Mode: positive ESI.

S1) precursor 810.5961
[{146.982, 106}  {184.073, 999}  {264.268, 90}(C18H34N+)  {605.545, 36}  {627.529, 62}  {628.534, 40}  {749.506, 46}  {751.521, 72}  {808.584, 74}  {810.597, 124}(precursor)]
Interpretation: Ion C46H85NO8P+, likely [M+H]+ of C46H84NO8P; structure open. Likely class: Glycerophospholipids. RT 649 s.

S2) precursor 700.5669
[{184.072, 554}  {252.267, 54}  {264.267, 999}  {265.271, 105}  {282.276, 107}  {339.288, 108}(C21H39O3+)  {502.494, 78}  {520.504, 128}  {521.513, 69}  {682.556, 78}]
Interpretation: hexosylceramide; HexCer 18:1;O2/16:0; C40H77NO8; [M+H]+. RT 670 s.

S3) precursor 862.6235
[{264.268, 771}(C18H34N+)  {265.270, 128}  {282.279, 65}(C18H36NO+)  {502.499, 203}(C34H64NO+)  {503.505, 82}  {520.508, 999}(C34H66NO2+)  {521.512, 335}  {522.518, 76}  {844.611, 170}  {845.619, 84}]
Interpretation: C46H87NO13, seen as [M+H]+: Hex2Cer 18:1;O2/16:0. RT 685 s.

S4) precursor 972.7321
[{264.268, 743}(C18H34N+)  {612.599, 309}  {628.606, 894}  {629.609, 527}  {630.617, 999}(C42H80NO2+)  {631.625, 552}  {768.574, 266}(C44H80O10+•)  {952.707, 239}  {954.723, 463}(C54H100NO12+)  {955.726, 237}(C54H101NO12+•)]
Interpretation: Ion C54H102NO13+, likely [M+H]+ of C54H101NO13; structure open. Likely class: Sphingolipids. RT 694 s.

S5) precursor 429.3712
[{137.096, 157}(C9H13O+)  {149.095, 219}(C10H13O+)  {163.109, 271}  {165.090, 999}(C10H13O2+)  {175.108, 89}  {177.091, 182}(C11H13O2+)  {187.110, 69}  {191.106, 129}(C12H15O2+)  {205.121, 136}(C13H17O2+)  {429.374, 96}(precursor)]
Interpretation: Composition C29H49O2+; not identified further. Likely class: Prenol lipids. RT 705 s.
Structure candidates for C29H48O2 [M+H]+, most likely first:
  Cc1c(C)c2c(c(C)c1O)CCC(C)(C=CCC(C)CCCC(C)CCCC(C)C)O2, p=0.26
  not listed, p=0.74

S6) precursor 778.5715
[{175.146, 28}  {184.073, 999}  {185.075, 120}  {361.271, 103}  {385.273, 89}(C25H37O3+)  {387.287, 27}  {389.313, 24}  {392.288, 28}  {732.501, 30}  {774.633, 46}]
Interpretation: Composition C45H81NO7P+; not identified further. RT 706 s.

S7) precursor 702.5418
[{149.163, 74}  {184.073, 708}  {266.283, 77}(C18H36N+)  {279.263, 77}  {313.279, 64}  {337.266, 103}  {339.288, 999}(C21H39O3+)  {340.290, 208}  {364.258, 136}  {561.518, 75}]
Interpretation: Composition C39H77NO7P+; not identified further. RT 716 s.

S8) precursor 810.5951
[{146.981, 265}(C2H5NaO4P+)  {184.073, 999}  {207.998, 54}(C3H8NNaO6P+)  {625.513, 57}  {627.531, 106}  {749.511, 89}  {751.521, 117}(C41H77NaO8P+)  {752.522, 71}  {808.583, 206}  {810.595, 284}(precursor)]
Interpretation: Composition C44H86NNaO8P+; not identified further. Likely class: Glycerophospholipids. RT 729 s.

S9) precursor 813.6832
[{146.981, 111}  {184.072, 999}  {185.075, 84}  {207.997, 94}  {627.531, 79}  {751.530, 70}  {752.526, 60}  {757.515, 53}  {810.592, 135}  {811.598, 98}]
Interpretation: Ion C47H94N2O6P+, likely [M+H]+ of C47H93N2O6P; structure open. Likely class: Sphingolipids. RT 746 s.

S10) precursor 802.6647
[{120.965, 39}  {184.073, 999}  {185.077, 63}  {186.078, 40}  {621.484, 104}(C34H70O7P+)  {745.478, 112}  {746.478, 43}  {800.551, 61}  {800.640, 59}  {802.660, 54}(precursor)]
Interpretation: Level 3: PC O-38:1 | C46H92NO7P | [M+H]+. RT 754 s.

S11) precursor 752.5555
[{91.053, 105}  {120.967, 99}  {164.004, 149}  {184.072, 999}  {361.269, 283}(C21H38NaO3+)  {363.287, 200}  {589.549, 92}  {748.614, 119}  {750.580, 93}  {752.554, 193}(precursor)]
Interpretation: Composition C41H80NNaO7P+; not identified further. Likely class: Glycerophospholipids. This ion alone may not settle the call. RT 760 s.

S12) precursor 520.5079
[{184.071, 81}  {205.088, 67}  {252.269, 152}  {253.270, 45}  {264.268, 999}(C18H34N+)  {265.271, 244}  {282.276, 214}  {291.187, 50}  {490.488, 53}  {517.419, 51}]
Interpretation: Level 3: Cer 18:1;O2/16:0 | C34H67NO3 | [M+H-H2O]+. RT 761 s.

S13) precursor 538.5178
[{236.237, 13}  {252.268, 126}(C17H34N+)  {253.270, 26}  {256.262, 13}  {264.268, 999}(C18H34N+)  {265.271, 188}  {266.274, 16}  {282.278, 144}(C18H36NO+)  {283.282, 23}  {520.512, 13}]
Interpretation: [M+H]+ of Cer 18:1;O2/16:0, C34H67NO3 (rule-based lipid annotation). RT 762 s.

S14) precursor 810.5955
[{146.981, 250}(C2H5NaO4P+)  {184.073, 999}  {207.998, 96}(C3H8NNaO6P+)  {625.523, 103}  {627.527, 183}  {749.508, 80}  {751.521, 169}(C41H77NaO8P+)  {752.521, 104}(C40H76NNaO8P+)  {808.583, 183}  {810.593, 310}(precursor)]
Interpretation: Composition C44H86NNaO8P+; not identified further. Likely class: Glycerophospholipids. RT 765 s.

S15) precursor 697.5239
[{146.982, 102}(C2H5NaO4P+)  {184.073, 66}  {337.271, 73}(C19H38NaO3+)  {514.458, 999}(C32H61NNaO2+)  {515.461, 328}  {516.467, 92}  {638.451, 813}(C34H66NNaO6P+)  {639.456, 367}  {640.460, 81}  {697.526, 372}(precursor)]
Interpretation: Ion C37H75N2NaO6P+, likely [M+Na]+ of C37H75N2O6P; structure open. Likely class: Sphingolipids. RT 792 s.

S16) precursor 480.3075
[{95.091, 176}  {121.099, 241}  {135.116, 256}(C10H15+)  {150.134, 176}  {264.270, 158}  {265.252, 192}(C18H33O+)  {337.267, 130}  {339.289, 999}(C21H39O3+)  {340.288, 281}  {378.339, 122}]
Interpretation: [M+H]+ of LPE 18:1, C23H46NO7P (rule-based lipid annotation). Double-bond position and branching are not determined. RT 800 s.

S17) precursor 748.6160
[{184.073, 999}  {185.075, 93}  {361.273, 111}(C23H37O3+)  {605.549, 89}(C39H73O4+)  {611.548, 64}  {719.549, 82}  {719.723, 84}  {719.887, 133}  {746.603, 893}  {748.614, 159}(precursor)]
Interpretation: ether phosphatidylcholine; PC O-34:0; C42H86NO7P; [M+H]+. RT 809 s.

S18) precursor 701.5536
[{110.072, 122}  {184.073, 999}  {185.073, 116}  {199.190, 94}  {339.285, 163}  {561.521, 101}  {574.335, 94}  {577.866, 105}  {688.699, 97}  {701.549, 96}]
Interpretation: Fragments are those of a sphingomyelin. Mass fits SM 34:2;O2, C39H77N2O6P, as [M+H]+. RT 817 s.

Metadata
Source: Homo sapiens
Mass spectrometer: maXis
Method: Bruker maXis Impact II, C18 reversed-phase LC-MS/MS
Clinical group: cystic fibrosis
Extract: ethyl acetate and methanol
Material: sputum
Data set: Longitudinal CF Sputum Samples
Keywords: Cystic Fibrosis
